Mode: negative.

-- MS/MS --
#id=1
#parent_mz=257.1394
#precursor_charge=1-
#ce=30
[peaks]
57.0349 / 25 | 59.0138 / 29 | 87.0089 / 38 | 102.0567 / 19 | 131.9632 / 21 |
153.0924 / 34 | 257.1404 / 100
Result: The ion is C13H21O5-. (p = 0.99). It comes off at 5.7 min.

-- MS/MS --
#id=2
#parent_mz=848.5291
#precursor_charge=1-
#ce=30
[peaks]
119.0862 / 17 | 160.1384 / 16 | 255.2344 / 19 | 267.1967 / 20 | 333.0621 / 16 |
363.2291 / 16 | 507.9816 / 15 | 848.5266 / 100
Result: Not annotated. It comes off at 5.7 min.

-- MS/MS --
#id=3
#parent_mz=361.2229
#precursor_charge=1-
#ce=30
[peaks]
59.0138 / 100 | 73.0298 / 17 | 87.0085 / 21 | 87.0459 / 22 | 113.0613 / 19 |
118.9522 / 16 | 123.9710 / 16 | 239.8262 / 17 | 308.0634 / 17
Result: Main product ions: 87.0459 C4H7O2-, 87.0085 C3H3O3-, 59.0138 C2H3O2-. The ion is C18H33O7-. (p = 0.99). It comes off at 5.7 min.

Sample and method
Sample origin: Caenorhabditis elegans
Acquired on: Thermo Orbitrap ID-X Tribrid
Genotype: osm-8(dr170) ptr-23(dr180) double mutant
Time: day 1 adult
Material: whole worms (day 1 adults)
Method: negative mode lipidomics, C18
Medium: NGM plates with OP50, 51 mM NaCl
This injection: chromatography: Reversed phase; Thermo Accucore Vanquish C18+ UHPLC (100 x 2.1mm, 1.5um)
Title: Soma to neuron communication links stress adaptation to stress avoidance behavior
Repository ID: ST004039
